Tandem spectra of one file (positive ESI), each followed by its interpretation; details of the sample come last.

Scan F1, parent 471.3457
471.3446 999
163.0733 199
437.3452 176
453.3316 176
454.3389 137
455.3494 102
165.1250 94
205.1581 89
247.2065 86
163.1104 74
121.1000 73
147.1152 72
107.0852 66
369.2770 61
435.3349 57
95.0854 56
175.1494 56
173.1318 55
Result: The ion is C30H47O4+. RT 9.5 min.
Annotated peaks: 95.0854 C7H11+ | 107.0852 C8H11+ | 147.1152 C11H15+ | 163.0733 C10H11O2+ | 163.1104 C11H15O+ | 173.1318 C13H17+ | 175.1494 C13H19+ | 205.1581 C14H21O+ | 247.2065 C17H27O+ | 369.2770 C25H37O2+ | 453.3316 C30H45O3+ | 471.3446 precursor

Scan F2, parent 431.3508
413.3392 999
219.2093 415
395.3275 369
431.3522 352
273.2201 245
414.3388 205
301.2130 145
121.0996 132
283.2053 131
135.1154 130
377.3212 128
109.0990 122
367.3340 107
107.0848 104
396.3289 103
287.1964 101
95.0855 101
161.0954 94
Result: The ion is C28H47O3+. RT 9.5 min.
Structure candidates for C28H46O3 [M+H]+, most likely first: 3beta-Hydroxy-5alpha-cholest-7-ene-4alpha-carboxylate, CC(C)CCCC(C)C1CCC2C3=CCC4C(C(=O)O)C(O)CCC4(C)C3CCC21C, p=0.25 | Parguesterol B, C=C(CCC(C)C1CCC2C3C(CCC12C)C1(C)CCC(O)CC1(O)C3C=O)C(C)C, p=0.04 | something else, p=0.71
Annotated peaks: 95.0855 C7H11+ | 107.0848 C8H11+ | 135.1154 C10H15+ | 161.0954 C11H13O+ | 219.2093 C16H27+ | 273.2201 C19H29O+ | 301.2130 C20H29O2+ | 367.3340 C27H43+ | 377.3212 C28H41+ | 395.3275 C28H43O+ | 413.3392 C28H45O2+ | 431.3522 precursor

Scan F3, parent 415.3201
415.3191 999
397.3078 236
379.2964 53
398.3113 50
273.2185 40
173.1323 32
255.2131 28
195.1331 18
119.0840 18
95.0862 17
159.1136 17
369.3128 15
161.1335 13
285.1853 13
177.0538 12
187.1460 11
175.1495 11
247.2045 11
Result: Likely formula C27H42O3 ([M+H]+, ion C27H43O3+). RT 9.7 min.
Annotated peaks: 95.0862 C7H11+ | 119.0840 C9H11+ | 173.1323 C13H17+ | 175.1495 C13H19+ | 177.0538 C10H9O3+ | 187.1460 C14H19+ | 247.2045 C17H27O+ | 255.2131 C19H27+ | 273.2185 C19H29O+ | 285.1853 C19H25O2+ | 369.3128 C26H41O+ | 379.2964 C27H39O+ | 397.3078 C27H41O2+ | 415.3191 precursor

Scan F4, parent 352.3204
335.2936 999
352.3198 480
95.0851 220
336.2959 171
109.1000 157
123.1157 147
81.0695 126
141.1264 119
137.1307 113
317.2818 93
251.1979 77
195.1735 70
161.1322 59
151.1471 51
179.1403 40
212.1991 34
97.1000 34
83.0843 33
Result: The ion is C22H42NO2+. RT 9.7 min.
Annotated peaks: 81.0695 C6H9+ | 95.0851 C7H11+ | 109.1000 C8H13+ | 123.1157 C9H15+ | 137.1307 C10H17+ | 141.1264 C9H17O+ | 151.1471 C11H19+ | 195.1735 C13H23O+ | 251.1979 C16H27O2+ | 317.2818 C22H37O+ | 335.2936 C22H39O2+ | 352.3198 precursor

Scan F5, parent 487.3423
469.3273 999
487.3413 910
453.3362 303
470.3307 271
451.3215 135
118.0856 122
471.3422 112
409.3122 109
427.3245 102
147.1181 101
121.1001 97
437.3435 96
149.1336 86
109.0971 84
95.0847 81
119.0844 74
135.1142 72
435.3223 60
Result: The ion is C30H47O5+. RT 9.4 min.
Annotated peaks: 95.0847 C7H11+ | 119.0844 C9H11+ | 147.1181 C11H15+ | 409.3122 C28H41O2+ | 427.3245 C28H43O3+ | 451.3215 C30H43O3+ | 469.3273 C30H45O4+ | 487.3413 precursor

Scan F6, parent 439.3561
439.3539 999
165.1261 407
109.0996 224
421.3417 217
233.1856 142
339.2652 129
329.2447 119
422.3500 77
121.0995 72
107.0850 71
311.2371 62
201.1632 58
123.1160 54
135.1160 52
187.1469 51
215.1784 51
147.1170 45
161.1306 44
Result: The ion is C30H47O2+. RT 9.7 min.
Annotated peaks: 107.0850 C8H11+ | 109.0996 C8H13+ | 123.1160 C9H15+ | 135.1160 C10H15+ | 147.1170 C11H15+ | 165.1261 C11H17O+ | 187.1469 C14H19+ | 201.1632 C15H21+ | 215.1784 C16H23+ | 311.2371 C22H31O+ | 329.2447 C22H33O2+ | 339.2652 C24H35O+ | 421.3417 C30H45O+ | 439.3539 precursor

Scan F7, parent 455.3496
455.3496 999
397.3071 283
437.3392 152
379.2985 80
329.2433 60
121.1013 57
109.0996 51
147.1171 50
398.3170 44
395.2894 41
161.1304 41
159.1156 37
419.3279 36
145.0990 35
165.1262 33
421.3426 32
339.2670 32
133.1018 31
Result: The ion is C30H47O3+. RT 9.5 min.
Annotated peaks: 109.0996 C8H13+ | 145.0990 C11H13+ | 147.1171 C11H15+ | 159.1156 C12H15+ | 165.1262 C11H17O+ | 329.2433 C22H33O2+ | 339.2670 C24H35O+ | 379.2985 C27H39O+ | 395.2894 C27H39O2+ | 397.3071 C27H41O2+ | 419.3279 C30H43O+ | 437.3392 C30H45O2+ | 455.3496 precursor

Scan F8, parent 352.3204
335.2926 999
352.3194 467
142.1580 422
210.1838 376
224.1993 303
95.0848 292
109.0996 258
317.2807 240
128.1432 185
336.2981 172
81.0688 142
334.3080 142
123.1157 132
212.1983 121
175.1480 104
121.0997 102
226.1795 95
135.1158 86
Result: The ion is C22H42NO2+. RT 9.3 min.
Annotated peaks: 81.0688 C6H9+ | 95.0848 C7H11+ | 109.0996 C8H13+ | 123.1157 C9H15+ | 128.1432 C8H18N+ | 135.1158 C10H15+ | 142.1580 C9H20N+ | 175.1480 C13H19+ | 210.1838 C13H24NO+ | 212.1983 C13H26NO+ | 224.1993 C14H26NO+ | 226.1795 C13H24NO2+ | 317.2807 C22H37O+ | 334.3080 C22H40NO+ | 335.2926 C22H39O2+ | 352.3194 precursor

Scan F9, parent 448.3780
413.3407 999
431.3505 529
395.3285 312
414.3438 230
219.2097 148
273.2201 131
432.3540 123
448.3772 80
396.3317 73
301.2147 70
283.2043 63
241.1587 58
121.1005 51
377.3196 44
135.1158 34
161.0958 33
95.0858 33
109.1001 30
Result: The ion is C28H50NO3+. RT 9.5 min.
Annotated peaks: 219.2097 C16H27+ | 241.1587 C17H21O+ | 273.2201 C19H29O+ | 377.3196 C28H41+ | 395.3285 C28H43O+ | 413.3407 C28H45O2+ | 431.3505 C28H47O3+ | 448.3772 precursor

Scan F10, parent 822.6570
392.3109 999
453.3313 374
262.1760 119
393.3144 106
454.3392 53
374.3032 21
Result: No annotation. RT 9.5 min.

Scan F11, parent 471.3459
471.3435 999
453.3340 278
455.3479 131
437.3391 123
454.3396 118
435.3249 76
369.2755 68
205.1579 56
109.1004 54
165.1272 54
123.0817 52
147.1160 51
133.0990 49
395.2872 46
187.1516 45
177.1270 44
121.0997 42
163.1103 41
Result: The ion is C30H47O4+. RT 9.8 min.
Annotated peaks: 109.1004 C8H13+ | 123.0817 C8H11O+ | 147.1160 C11H15+ | 163.1103 C11H15O+ | 165.1272 C11H17O+ | 177.1270 C12H17O+ | 205.1579 C14H21O+ | 369.2755 C25H37O2+ | 435.3249 C30H43O2+ | 453.3340 C30H45O3+ | 471.3435 precursor

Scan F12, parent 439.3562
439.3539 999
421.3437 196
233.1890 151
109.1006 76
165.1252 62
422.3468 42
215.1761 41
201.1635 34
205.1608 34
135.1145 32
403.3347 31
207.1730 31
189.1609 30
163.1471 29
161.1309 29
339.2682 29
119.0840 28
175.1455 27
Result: The ion is C30H47O2+. RT 9.6 min.
Annotated peaks: 109.1006 C8H13+ | 119.0840 C9H11+ | 163.1471 C12H19+ | 165.1252 C11H17O+ | 201.1635 C15H21+ | 207.1730 C14H23O+ | 233.1890 C16H25O+ | 339.2682 C24H35O+ | 403.3347 C30H43+ | 421.3437 C30H45O+ | 439.3539 precursor

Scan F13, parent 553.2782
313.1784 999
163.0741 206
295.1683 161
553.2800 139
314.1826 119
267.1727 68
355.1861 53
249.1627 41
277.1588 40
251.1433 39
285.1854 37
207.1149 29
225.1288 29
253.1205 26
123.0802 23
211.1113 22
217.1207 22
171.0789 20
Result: Unassigned. RT 10.0 min.

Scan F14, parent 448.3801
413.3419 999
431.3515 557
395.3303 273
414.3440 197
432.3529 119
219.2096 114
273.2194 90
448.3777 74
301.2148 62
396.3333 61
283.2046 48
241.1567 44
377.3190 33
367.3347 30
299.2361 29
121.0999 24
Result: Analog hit: 24-oxocholesterol (LMST01010133) | CC(C)C(=O)CCC(C)C1CCC2C3CC=C4CC(O)CCC4(C)C3CCC12C | [M+NH4]+ | delta +30.0106 | +CH2O. That gives C28H46O3 ([M+NH4]+). The scaffold is a hypothesis. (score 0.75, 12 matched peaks). RT 9.5 min.
Annotated peaks: 273.2194 C19H29O+ | 395.3303 C28H43O+ | 413.3419 C28H45O2+ | 431.3515 C28H47O3+ | 448.3777 precursor

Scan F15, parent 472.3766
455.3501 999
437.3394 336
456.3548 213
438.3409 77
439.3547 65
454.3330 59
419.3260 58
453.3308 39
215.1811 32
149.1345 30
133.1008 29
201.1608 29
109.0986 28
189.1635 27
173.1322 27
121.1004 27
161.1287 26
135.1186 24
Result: Likely formula C30H46O3 ([M+NH4]+, ion C30H50NO3+). RT 10.0 min.
Annotated peaks: 419.3260 C30H43O+ | 437.3394 C30H45O2+ | 455.3501 C30H47O3+

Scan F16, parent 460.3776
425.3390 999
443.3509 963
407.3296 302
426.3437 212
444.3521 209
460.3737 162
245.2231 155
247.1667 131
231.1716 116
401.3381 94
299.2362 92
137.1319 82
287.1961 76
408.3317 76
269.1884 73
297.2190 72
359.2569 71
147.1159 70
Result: Likely formula C29H46O3 ([M+NH4]+, ion C29H50NO3+). RT 9.4 min.
Annotated peaks: 137.1319 C10H17+ | 147.1159 C11H15+ | 231.1716 C16H23O+ | 245.2231 C18H29+ | 247.1667 C16H23O2+ | 299.2362 C21H31O+ | 359.2569 C23H35O3+ | 401.3381 C27H45O2+ | 407.3296 C29H43O+ | 425.3390 C29H45O2+ | 443.3509 C29H47O3+ | 460.3737 precursor

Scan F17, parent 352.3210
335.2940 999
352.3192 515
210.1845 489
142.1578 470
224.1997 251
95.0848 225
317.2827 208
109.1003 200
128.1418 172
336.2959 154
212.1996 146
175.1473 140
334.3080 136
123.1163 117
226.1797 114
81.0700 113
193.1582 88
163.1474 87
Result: The ion is C22H42NO2+. RT 9.4 min.
Annotated peaks: 81.0700 C6H9+ | 95.0848 C7H11+ | 109.1003 C8H13+ | 123.1163 C9H15+ | 128.1418 C8H18N+ | 142.1578 C9H20N+ | 163.1474 C12H19+ | 175.1473 C13H19+ | 193.1582 C13H21O+ | 210.1845 C13H24NO+ | 212.1996 C13H26NO+ | 224.1997 C14H26NO+ | 226.1797 C13H24NO2+ | 317.2827 C22H37O+ | 334.3080 C22H40NO+ | 335.2940 C22H39O2+ | 352.3192 precursor

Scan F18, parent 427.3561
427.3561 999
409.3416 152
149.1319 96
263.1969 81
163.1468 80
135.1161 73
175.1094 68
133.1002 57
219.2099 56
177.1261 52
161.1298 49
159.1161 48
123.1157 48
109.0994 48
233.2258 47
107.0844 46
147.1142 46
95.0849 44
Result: The ion is C29H47O2+. RT 9.6 min.
Annotated peaks: 95.0849 C7H11+ | 107.0844 C8H11+ | 109.0994 C8H13+ | 123.1157 C9H15+ | 135.1161 C10H15+ | 159.1161 C12H15+ | 163.1468 C12H19+ | 175.1094 C12H15O+ | 177.1261 C12H17O+ | 219.2099 C16H27+ | 233.2258 C17H29+ | 263.1969 C17H27O2+ | 409.3416 C29H45O+ | 427.3561 precursor

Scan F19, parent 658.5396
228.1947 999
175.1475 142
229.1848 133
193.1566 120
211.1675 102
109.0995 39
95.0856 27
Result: Unknown. RT 9.5 min.

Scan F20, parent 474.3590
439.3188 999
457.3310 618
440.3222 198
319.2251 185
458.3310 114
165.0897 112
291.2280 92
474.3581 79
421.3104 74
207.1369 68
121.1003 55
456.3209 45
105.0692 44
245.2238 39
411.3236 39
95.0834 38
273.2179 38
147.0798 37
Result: Likely formula C29H44O4 ([M+NH4]+, ion C29H48NO4+). RT 9.4 min.
Annotated peaks: 105.0692 C8H9+ | 165.0897 C10H13O2+ | 207.1369 C13H19O2+ | 291.2280 C19H31O2+ | 319.2251 C20H31O3+ | 421.3104 C29H41O2+ | 439.3188 C29H43O3+ | 457.3310 C29H45O4+ | 458.3310 C28H44NO4+ | 474.3581 precursor

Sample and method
Species: Euphorbia milii
Mass spectrometer: Maxis II q-TOF
Preparation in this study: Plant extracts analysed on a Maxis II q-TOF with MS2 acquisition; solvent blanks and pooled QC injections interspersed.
Dataset: Various plant parts
